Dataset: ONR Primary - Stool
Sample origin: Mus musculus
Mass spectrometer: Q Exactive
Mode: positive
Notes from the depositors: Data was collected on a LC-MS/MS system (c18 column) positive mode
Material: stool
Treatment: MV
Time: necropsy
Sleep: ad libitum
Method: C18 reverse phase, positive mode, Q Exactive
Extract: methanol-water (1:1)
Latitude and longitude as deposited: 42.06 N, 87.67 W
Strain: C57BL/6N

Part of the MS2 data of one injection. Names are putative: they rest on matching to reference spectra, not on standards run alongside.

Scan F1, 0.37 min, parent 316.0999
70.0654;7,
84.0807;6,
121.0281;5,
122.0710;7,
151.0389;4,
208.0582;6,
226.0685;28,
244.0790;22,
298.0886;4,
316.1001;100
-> Composition C11H19NNaO8+; not identified further. Estimated probability 1.00.
Fragment ions: m/z 70.0654 C4H8N+; m/z 84.0807 C5H10N+; m/z 121.0281 C7H5O2+; m/z 151.0389 C8H7O3+; m/z 208.0582 C8H11NNaO4+; m/z 226.0685 C8H13NNaO5+; m/z 244.0790 C8H15NNaO6+; m/z 298.0886 C11H17NNaO7+; m/z 316.1001 C11H19NNaO8+ precursor

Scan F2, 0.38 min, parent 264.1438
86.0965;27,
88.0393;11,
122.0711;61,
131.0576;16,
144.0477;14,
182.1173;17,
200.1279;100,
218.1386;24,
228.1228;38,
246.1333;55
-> C11H22NO6+; most likely C11H21NO6 as [M+H]+. No structure assigned. Estimated probability 0.97.
Fragment ions: m/z 86.0965 C5H12N+; m/z 88.0393 C3H6NO2+; m/z 182.1173 C10H16NO2+; m/z 200.1279 C10H18NO3+; m/z 218.1386 C10H20NO4+; m/z 228.1228 C11H18NO4+; m/z 246.1333 C11H20NO5+
Candidates for C11H21NO6 [M+H]+, with the chance of each: CC(C)CC(NCC(=O)C(O)C(O)CO)C(=O)O: 19%; CC(C)CC(NCC1(O)OCC(O)C1O)C(=O)O (in silico): 6%; other: 75%

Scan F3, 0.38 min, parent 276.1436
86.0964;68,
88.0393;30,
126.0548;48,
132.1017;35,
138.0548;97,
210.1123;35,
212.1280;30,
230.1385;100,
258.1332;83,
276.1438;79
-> Composition C12H22NO6+; not identified further. Estimated probability 1.00.
Fragment ions: m/z 86.0964 C5H12N+; m/z 88.0393 C3H6NO2+; m/z 126.0548 C6H8NO2+; m/z 132.1017 C6H14NO2+; m/z 138.0548 C7H8NO2+; m/z 210.1123 C11H16NO3+; m/z 212.1280 C11H18NO3+; m/z 230.1385 C11H20NO4+; m/z 258.1332 C12H20NO5+; m/z 276.1438 C12H22NO6+ precursor
Candidates for C12H23NO7 [M+H-H2O]+, with the chance of each: CC(C)CC(NC(C=O)C(O)C(O)C(O)CO)C(=O)O: 25%; CC(C)CC(NCC(=O)C(O)C(O)C(O)CO)C(=O)O: 6%; other: 69%

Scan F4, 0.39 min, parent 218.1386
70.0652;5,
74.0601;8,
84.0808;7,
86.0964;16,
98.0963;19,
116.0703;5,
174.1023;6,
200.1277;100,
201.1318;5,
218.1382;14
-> Composition C10H20NO4+; not identified further. Estimated probability 1.00.
Fragment ions: m/z 70.0652 C4H8N+; m/z 74.0601 C3H8NO+; m/z 84.0808 C5H10N+; m/z 86.0964 C5H12N+; m/z 98.0963 C6H12N+; m/z 116.0703 C5H10NO2+; m/z 200.1277 C10H18NO3+; m/z 218.1382 C10H20NO4+ precursor

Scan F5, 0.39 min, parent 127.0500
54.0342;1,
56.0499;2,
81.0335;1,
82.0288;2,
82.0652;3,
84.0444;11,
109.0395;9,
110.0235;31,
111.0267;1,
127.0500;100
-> Thymine, C5H6N2O2, [M+H]+, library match (level 2). SMILES Cc1cnc(O)nc1O.
Fragment ions: m/z 54.0342 C3H4N+; m/z 56.0499 C3H6N+; m/z 82.0288 C4H4NO+; m/z 84.0444 C4H6NO+; m/z 109.0395 C5H5N2O+; m/z 110.0235 C5H4NO2+; m/z 127.0500 C5H7N2O2+ precursor

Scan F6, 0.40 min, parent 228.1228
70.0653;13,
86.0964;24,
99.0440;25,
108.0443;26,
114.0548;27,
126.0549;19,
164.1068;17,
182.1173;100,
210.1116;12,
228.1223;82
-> Composition C11H18NO4+; not identified further. Likely class: Carboxylic acids and derivatives. Estimated probability 1.00.
Fragment ions: m/z 70.0653 C4H8N+; m/z 86.0964 C5H12N+; m/z 99.0440 C5H7O2+; m/z 108.0443 C6H6NO+; m/z 114.0548 C5H8NO2+; m/z 126.0549 C6H8NO2+; m/z 164.1068 C10H14NO+; m/z 182.1173 C10H16NO2+; m/z 210.1116 C11H16NO3+; m/z 228.1223 C11H18NO4+ precursor

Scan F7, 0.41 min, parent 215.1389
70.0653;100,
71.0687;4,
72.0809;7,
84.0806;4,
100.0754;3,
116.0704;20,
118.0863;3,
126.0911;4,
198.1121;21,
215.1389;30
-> C10H19N2O3+; most likely C10H18N2O3 as [M+H]+. No structure assigned. Estimated probability 0.97.
Fragment ions: m/z 70.0653 C4H8N+; m/z 72.0809 C4H10N+; m/z 116.0704 C5H10NO2+; m/z 198.1121 C10H16NO3+; m/z 215.1389 C10H19N2O3+ precursor
Candidates for C10H18N2O3 [M+H]+, with the chance of each: 1-(5-aminopentanoyl)pyrrolidine-2-carboxylic acid, NCCCCC(=O)N1CCCC1C(=O)O (in silico): 19%; other: 81%

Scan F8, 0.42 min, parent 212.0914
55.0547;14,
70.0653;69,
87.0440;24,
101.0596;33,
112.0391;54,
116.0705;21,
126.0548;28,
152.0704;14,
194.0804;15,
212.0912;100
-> C10H14NO4+; most likely C10H13NO4 as [M+H]+. No structure assigned. Estimated probability 0.84.
Fragment ions: m/z 55.0547 C4H7+; m/z 70.0653 C4H8N+; m/z 87.0440 C4H7O2+; m/z 101.0596 C5H9O2+; m/z 112.0391 C5H6NO2+; m/z 116.0705 C5H10NO2+; m/z 126.0548 C6H8NO2+; m/z 152.0704 C8H10NO2+; m/z 194.0804 C10H12NO3+; m/z 212.0912 C10H14NO4+ precursor

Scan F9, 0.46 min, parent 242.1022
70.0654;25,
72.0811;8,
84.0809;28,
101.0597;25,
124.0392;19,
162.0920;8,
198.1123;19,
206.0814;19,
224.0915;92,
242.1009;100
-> C11H16NO5+; most likely C11H15NO5 as [M+H]+. No structure assigned. Estimated probability 0.91.
Fragment ions: m/z 70.0654 C4H8N+; m/z 72.0811 C4H10N+; m/z 84.0809 C5H10N+; m/z 101.0597 C5H9O2+; m/z 124.0392 C6H6NO2+; m/z 162.0920 C10H12NO+; m/z 198.1123 C10H16NO3+; m/z 206.0814 C11H12NO3+; m/z 224.0915 C11H14NO4+; m/z 242.1009 C11H16NO5+ precursor

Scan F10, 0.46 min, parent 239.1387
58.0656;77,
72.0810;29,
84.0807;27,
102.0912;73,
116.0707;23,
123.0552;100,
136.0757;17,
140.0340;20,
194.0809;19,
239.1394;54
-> C12H19N2O3+; most likely C12H18N2O3 as [M+H]+. No structure assigned. Estimated probability 0.71.
Fragment ions: m/z 58.0656 C3H8N+; m/z 72.0810 C4H10N+; m/z 84.0807 C5H10N+; m/z 102.0912 C5H12NO+; m/z 116.0707 C5H10NO2+; m/z 123.0552 C6H7N2O+; m/z 136.0757 C8H10NO+; m/z 140.0340 C6H6NO3+; m/z 194.0809 C10H12NO3+; m/z 239.1394 C12H19N2O3+ precursor

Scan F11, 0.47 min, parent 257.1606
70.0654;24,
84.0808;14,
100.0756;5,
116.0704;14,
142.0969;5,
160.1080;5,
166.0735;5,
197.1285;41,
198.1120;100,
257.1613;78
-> C11H21N4O3+; most likely C11H20N4O3 as [M+H]+. No structure assigned. Estimated probability 0.96.
Fragment ions: m/z 70.0654 C4H8N+; m/z 84.0808 C5H10N+; m/z 100.0756 C5H10NO+; m/z 116.0704 C5H10NO2+; m/z 142.0969 C6H12N3O+; m/z 160.1080 C6H14N3O2+; m/z 197.1285 C10H17N2O2+; m/z 198.1120 C10H16NO3+; m/z 257.1613 C11H21N4O3+ precursor
Candidates for C11H20N4O3 [M+H]+, with the chance of each: N=C(N)NCCCCC(=O)N1CCCC1C(=O)O (in silico): 20%; other: 80%

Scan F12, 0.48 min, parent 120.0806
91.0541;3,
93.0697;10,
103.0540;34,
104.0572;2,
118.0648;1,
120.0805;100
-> Composition C8H10N+; not identified further. Estimated probability 1.00.
Fragment ions: m/z 91.0541 C7H7+; m/z 93.0697 C7H9+; m/z 103.0540 C8H7+; m/z 120.0805 C8H10N+ precursor

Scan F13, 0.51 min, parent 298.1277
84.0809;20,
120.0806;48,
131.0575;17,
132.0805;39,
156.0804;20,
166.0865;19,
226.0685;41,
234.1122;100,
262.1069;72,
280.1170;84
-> C14H20NO6+; most likely C14H19NO6 as [M+H]+. No structure assigned. Likely class: Carboxylic acids and derivatives. Estimated probability 0.95.
Fragment ions: m/z 84.0809 C5H10N+; m/z 120.0806 C8H10N+; m/z 132.0805 C9H10N+; m/z 156.0804 C11H10N+; m/z 166.0865 C9H12NO2+; m/z 234.1122 C13H16NO3+; m/z 262.1069 C14H16NO4+; m/z 280.1170 C14H18NO5+
Candidates for C14H19NO6 [M+H]+, with the chance of each: O=C(O)C(Cc1ccccc1)NCC1(O)OCC(O)C1O: 24%; O=C(O)C(Cc1ccccc1)NCC(=O)C(O)C(O)CO: 19%; other: 57%

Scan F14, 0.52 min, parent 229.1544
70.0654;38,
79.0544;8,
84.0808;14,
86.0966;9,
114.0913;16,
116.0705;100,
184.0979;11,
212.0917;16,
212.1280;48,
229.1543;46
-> C11H21N2O3+; most likely C11H20N2O3 as [M+H]+. No structure assigned. Estimated probability 0.99.
Fragment ions: m/z 70.0654 C4H8N+; m/z 79.0544 C6H7+; m/z 84.0808 C5H10N+; m/z 86.0966 C5H12N+; m/z 114.0913 C6H12NO+; m/z 116.0705 C5H10NO2+; m/z 212.1280 C11H18NO3+; m/z 229.1543 C11H21N2O3+ precursor
Candidates for C11H20N2O3 [M+H]+, with the chance of each: 1-(6-aminohexanoyl)pyrrolidine-2-carboxylic acid, NCCCCCC(=O)N1CCCC1C(=O)O (in silico): 19%; other: 81%

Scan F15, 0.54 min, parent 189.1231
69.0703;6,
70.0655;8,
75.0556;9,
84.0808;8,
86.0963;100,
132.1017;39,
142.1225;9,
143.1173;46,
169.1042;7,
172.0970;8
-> C8H17N2O3+; most likely C8H16N2O3 as [M+H]+. No structure assigned. Estimated probability 0.95.
Fragment ions: m/z 69.0703 C5H9+; m/z 70.0655 C4H8N+; m/z 75.0556 C2H7N2O+; m/z 84.0808 C5H10N+; m/z 86.0963 C5H12N+; m/z 132.1017 C6H14NO2+; m/z 143.1173 C7H15N2O+; m/z 172.0970 C8H14NO3+
Candidates for C8H16N2O3 [M+H]+, with the chance of each: Gly-Ile, CCC(C)C(NC(=O)CN)C(=O)O: 15%; Gly-Leu, CC(C)CC(NC(=O)CN)C(=O)O: 12%; other: 73%

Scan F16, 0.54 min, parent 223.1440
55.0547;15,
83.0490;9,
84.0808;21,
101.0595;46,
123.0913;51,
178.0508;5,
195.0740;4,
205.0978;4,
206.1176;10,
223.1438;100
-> Best ion formula, uncertain: C12H19N2O2+. Estimated probability 0.64.
Fragment ions: m/z 55.0547 C4H7+; m/z 83.0490 C5H7O+; m/z 84.0808 C5H10N+; m/z 101.0595 C5H9O2+; m/z 123.0913 C7H11N2+; m/z 206.1176 C12H16NO2+; m/z 223.1438 C12H19N2O2+ precursor

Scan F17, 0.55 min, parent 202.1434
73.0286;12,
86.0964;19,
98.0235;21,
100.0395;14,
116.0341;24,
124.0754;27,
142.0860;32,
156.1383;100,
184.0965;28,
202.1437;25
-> C10H20NO3+; most likely C10H19NO3 as [M+H]+. No structure assigned. Estimated probability 0.93.
Fragment ions: m/z 73.0286 C3H5O2+; m/z 86.0964 C5H12N+; m/z 98.0235 C4H4NO2+; m/z 100.0395 C4H6NO2+; m/z 116.0341 C4H6NO3+; m/z 124.0754 C7H10NO+; m/z 142.0860 C7H12NO2+; m/z 156.1383 C9H18NO+; m/z 202.1437 C10H20NO3+ precursor
Candidates for C10H19NO3 [M+H]+, with the chance of each: CC(=O)C(C)NC(CC(C)C)C(=O)O (in silico): 16%; CCC(C)C(NC(C)C(C)=O)C(=O)O (in silico): 4%; 4-methyl-2-(2-oxobutylamino)pentanoic acid, CCC(=O)CNC(CC(C)C)C(=O)O: 3%; other: 77%

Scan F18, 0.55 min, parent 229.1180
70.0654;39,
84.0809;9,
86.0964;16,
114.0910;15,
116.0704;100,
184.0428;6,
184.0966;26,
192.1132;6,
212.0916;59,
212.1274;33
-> C10H17N2O4+; most likely C10H16N2O4 as [M+H]+. No structure assigned. Estimated probability 0.98.
Fragment ions: m/z 70.0654 C4H8N+; m/z 84.0809 C5H10N+; m/z 86.0964 C5H12N+; m/z 114.0910 C6H12NO+; m/z 116.0704 C5H10NO2+; m/z 184.0966 C9H14NO3+; m/z 212.0916 C10H14NO4+
Candidates for C10H16N2O4 [M+H]+, with the chance of each: CC(CC(N)=O)C(=O)N1CCCC1C(=O)O: 33%; NC(=O)CCCC(=O)N1CCCC1C(=O)O (in silico): 3%; other: 64%

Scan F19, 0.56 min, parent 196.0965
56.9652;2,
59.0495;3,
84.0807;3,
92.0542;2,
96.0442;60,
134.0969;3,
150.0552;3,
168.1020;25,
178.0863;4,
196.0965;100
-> Composition C10H14NO3+; not identified further. Estimated probability 1.00.
Fragment ions: m/z 59.0495 C3H7O+; m/z 84.0807 C5H10N+; m/z 96.0442 C5H6NO+; m/z 134.0969 C9H12N+; m/z 150.0552 C8H8NO2+; m/z 168.1020 C9H14NO2+; m/z 178.0863 C10H12NO2+; m/z 196.0965 C10H14NO3+ precursor

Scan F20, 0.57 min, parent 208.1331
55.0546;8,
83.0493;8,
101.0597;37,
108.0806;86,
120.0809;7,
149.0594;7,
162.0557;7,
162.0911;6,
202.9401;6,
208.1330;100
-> Composition C12H18NO2+; not identified further. Estimated probability 1.00.
Fragment ions: m/z 55.0546 C4H7+; m/z 83.0493 C5H7O+; m/z 101.0597 C5H9O2+; m/z 108.0806 C7H10N+; m/z 120.0809 C8H10N+; m/z 149.0594 C9H9O2+; m/z 162.0911 C10H12NO+; m/z 208.1330 C12H18NO2+ precursor

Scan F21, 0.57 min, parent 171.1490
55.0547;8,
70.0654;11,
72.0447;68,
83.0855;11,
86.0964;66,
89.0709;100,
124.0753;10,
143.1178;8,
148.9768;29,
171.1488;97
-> C9H19N2O+; most likely C9H18N2O as [M+H]+. No structure assigned. Estimated probability 0.95.
Fragment ions: m/z 55.0547 C4H7+; m/z 70.0654 C4H8N+; m/z 72.0447 C3H6NO+; m/z 83.0855 C6H11+; m/z 86.0964 C5H12N+; m/z 89.0709 C3H9N2O+; m/z 143.1178 C7H15N2O+; m/z 171.1488 C9H19N2O+ precursor

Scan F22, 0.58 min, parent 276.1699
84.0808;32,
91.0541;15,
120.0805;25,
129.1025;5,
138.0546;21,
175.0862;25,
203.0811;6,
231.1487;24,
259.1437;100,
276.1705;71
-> Composition C15H22N3O2+; not identified further. Likely class: Carboxylic acids and derivatives. Estimated probability 1.00.
Fragment ions: m/z 84.0808 C5H10N+; m/z 91.0541 C7H7+; m/z 120.0805 C8H10N+; m/z 129.1025 C6H13N2O+; m/z 138.0546 C7H8NO2+; m/z 175.0862 C10H11N2O+; m/z 203.0811 C11H11N2O2+; m/z 231.1487 C14H19N2O+; m/z 259.1437 C15H19N2O2+; m/z 276.1705 C15H22N3O2+ precursor
Candidates for C15H21N3O2 [M+H]+, with the chance of each: 3-(4-aminobutyl)-6-benzylpiperazine-2,5-dione, NCCCCC1NC(=O)C(Cc2ccccc2)NC1=O: 41%; other: 59%

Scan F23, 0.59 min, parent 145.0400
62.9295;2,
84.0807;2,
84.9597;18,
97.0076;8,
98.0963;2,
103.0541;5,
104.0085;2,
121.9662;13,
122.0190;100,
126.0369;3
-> No annotation.

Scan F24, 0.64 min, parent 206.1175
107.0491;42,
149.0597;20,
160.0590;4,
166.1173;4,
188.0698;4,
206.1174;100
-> Composition C12H16NO2+; not identified further. Estimated probability 0.99.
Fragment ions: m/z 107.0491 C7H7O+; m/z 149.0597 C9H9O2+; m/z 206.1174 C12H16NO2+ precursor

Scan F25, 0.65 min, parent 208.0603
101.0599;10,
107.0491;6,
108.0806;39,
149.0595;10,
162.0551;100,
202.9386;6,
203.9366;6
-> C10H10NO4+; most likely C10H9NO4 as [M+H]+. No structure assigned. Estimated probability 0.91.
Fragment ions: m/z 107.0491 C7H7O+; m/z 108.0806 C7H10N+; m/z 149.0595 C9H9O2+; m/z 162.0551 C9H8NO2+

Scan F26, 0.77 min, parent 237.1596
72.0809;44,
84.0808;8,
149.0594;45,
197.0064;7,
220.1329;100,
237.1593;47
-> C13H21N2O2+; most likely C13H20N2O2 as [M+H]+. No structure assigned. Estimated probability 0.91.
Fragment ions: m/z 72.0809 C4H10N+; m/z 84.0808 C5H10N+; m/z 149.0594 C9H9O2+; m/z 220.1329 C13H18NO2+; m/z 237.1593 C13H21N2O2+ precursor
Candidates for C13H20N2O2 [M+H]+, with the chance of each: methyl 4-[(4-aminobutylamino)methyl]benzoate, COC(=O)c1ccc(CNCCCCN)cc1: 17%; NCCCCNC(=O)CCc1cccc(O)c1 (in silico): 9%; N-(4-aminobutyl)-3-(4-hydroxyphenyl)propanimidic acid, NCCCCNC(=O)CCc1ccc(O)cc1: 8%; N-(4-aminobutyl)-3-methoxy-4-methylbenzamide, COc1cc(C(=O)NCCCCN)ccc1C (in silico): 3%; other: 63%

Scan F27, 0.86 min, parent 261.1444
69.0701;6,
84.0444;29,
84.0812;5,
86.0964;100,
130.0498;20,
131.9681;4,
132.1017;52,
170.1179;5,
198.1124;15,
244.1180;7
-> C11H20N2O5, seen as [M+H]+. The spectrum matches gamma-Glutamylleucine, CC(C)CC(NC(=O)CCC(N)C(=O)O)C(=O)O (MSI level 2). A positional isomer or stereoisomer could give the same spectrum.
Fragment ions: m/z 84.0444 C4H6NO+; m/z 86.0964 C5H12N+; m/z 130.0498 C5H8NO3+; m/z 132.1017 C6H14NO2+; m/z 170.1179 C9H16NO2+; m/z 198.1124 C10H16NO3+; m/z 244.1180 C11H18NO5+

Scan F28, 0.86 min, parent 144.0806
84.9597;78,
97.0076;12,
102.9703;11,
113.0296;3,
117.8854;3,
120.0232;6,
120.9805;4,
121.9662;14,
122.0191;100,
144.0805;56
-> Unassigned.

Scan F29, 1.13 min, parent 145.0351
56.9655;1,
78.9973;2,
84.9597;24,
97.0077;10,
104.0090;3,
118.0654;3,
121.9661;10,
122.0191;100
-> No annotation.

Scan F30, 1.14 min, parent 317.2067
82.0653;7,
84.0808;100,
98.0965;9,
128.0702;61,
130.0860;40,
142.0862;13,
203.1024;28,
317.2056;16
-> C15H29N2O5+; most likely C15H28N2O5 as [M+H]+. No structure assigned. Likely class: Carboxylic acids and derivatives. Estimated probability 0.88.
Fragment ions: m/z 82.0653 C5H8N+; m/z 84.0808 C5H10N+; m/z 98.0965 C6H12N+; m/z 128.0702 C6H10NO2+; m/z 130.0860 C6H12NO2+; m/z 142.0862 C7H12NO2+; m/z 203.1024 C8H15N2O4+; m/z 317.2056 C15H29N2O5+ precursor

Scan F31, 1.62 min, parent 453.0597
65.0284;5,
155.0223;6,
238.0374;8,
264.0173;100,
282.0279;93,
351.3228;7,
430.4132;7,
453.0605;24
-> Not annotated.

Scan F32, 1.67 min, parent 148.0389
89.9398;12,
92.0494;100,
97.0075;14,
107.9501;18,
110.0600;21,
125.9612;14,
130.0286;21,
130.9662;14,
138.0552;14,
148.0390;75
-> Composition C8H6NO2+; not identified further. Estimated probability 0.99.
Fragment ions: m/z 92.0494 C6H6N+; m/z 148.0390 C8H6NO2+ precursor
Candidates for C8H7NO3 [M+H-H2O]+, with the chance of each: Formylanthranilic acid, O=CNc1ccccc1C(=O)O: 24%; Isatinic acid, Nc1ccccc1C(=O)C(=O)O: 3%; other: 73%

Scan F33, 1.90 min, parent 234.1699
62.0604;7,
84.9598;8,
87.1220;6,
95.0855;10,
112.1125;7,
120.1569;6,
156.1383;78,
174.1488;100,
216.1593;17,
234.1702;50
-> C11H24NO4+; most likely C11H23NO4 as [M+H]+. No structure assigned. Estimated probability 0.98.
Fragment ions: m/z 62.0604 C2H8NO+; m/z 95.0855 C7H11+; m/z 112.1125 C7H14N+; m/z 156.1383 C9H18NO+; m/z 174.1488 C9H20NO2+; m/z 216.1593 C11H22NO3+; m/z 234.1702 C11H24NO4+ precursor
Candidates for C11H23NO4 [M+H]+, with the chance of each: CCCCCC(O)C(CC(=O)O)NCCO (in silico): 10%; other: 90%

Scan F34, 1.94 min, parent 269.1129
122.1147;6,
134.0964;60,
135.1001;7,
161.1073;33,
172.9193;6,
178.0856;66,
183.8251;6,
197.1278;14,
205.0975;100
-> C12H17N2O5+; most likely C12H16N2O5 as [M+H]+. No structure assigned. Estimated probability 0.96.
Fragment ions: m/z 134.0964 C9H12N+; m/z 161.1073 C10H13N2+; m/z 178.0856 C10H12NO2+; m/z 197.1278 C10H17N2O2+; m/z 205.0975 C11H13N2O2+
Candidates for C12H16N2O5 [M+H]+, with the chance of each: NC(CCCCn1c(C=O)ccc1C(=O)O)C(=O)O (in silico): 18%; other: 82%

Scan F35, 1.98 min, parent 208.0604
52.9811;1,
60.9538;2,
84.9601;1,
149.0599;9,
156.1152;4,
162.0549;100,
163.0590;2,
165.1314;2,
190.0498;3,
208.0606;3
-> C10H10NO4+; most likely C10H9NO4 as [M+H]+. No structure assigned. Estimated probability 0.91.
Fragment ions: m/z 149.0599 C9H9O2+; m/z 162.0549 C9H8NO2+; m/z 208.0606 C10H10NO4+ precursor

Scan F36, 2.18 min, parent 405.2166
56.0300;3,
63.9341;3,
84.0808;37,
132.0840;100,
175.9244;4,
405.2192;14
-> Not annotated.

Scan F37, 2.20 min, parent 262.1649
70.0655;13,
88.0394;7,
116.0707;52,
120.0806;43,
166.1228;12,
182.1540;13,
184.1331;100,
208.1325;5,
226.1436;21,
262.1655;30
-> C12H24NO5+; most likely C12H23NO5 as [M+H]+. No structure assigned. Estimated probability 0.99.
Fragment ions: m/z 70.0655 C4H8N+; m/z 88.0394 C3H6NO2+; m/z 116.0707 C5H10NO2+; m/z 120.0806 C8H10N+; m/z 166.1228 C10H16NO+; m/z 182.1540 C11H20NO+; m/z 184.1331 C10H18NO2+; m/z 208.1325 C12H18NO2+; m/z 226.1436 C12H20NO3+; m/z 262.1655 C12H24NO5+ precursor

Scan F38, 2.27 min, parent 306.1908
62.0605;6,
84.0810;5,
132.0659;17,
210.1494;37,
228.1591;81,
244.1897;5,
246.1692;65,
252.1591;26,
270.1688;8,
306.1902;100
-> Composition C14H28NO6+; not identified further. Estimated probability 1.00.
Fragment ions: m/z 62.0605 C2H8NO+; m/z 84.0810 C5H10N+; m/z 132.0659 C5H10NO3+; m/z 210.1494 C12H20NO2+; m/z 228.1591 C12H22NO3+; m/z 244.1897 C13H26NO3+; m/z 246.1692 C12H24NO4+; m/z 252.1591 C14H22NO3+; m/z 270.1688 C14H24NO4+; m/z 306.1902 C14H28NO6+ precursor
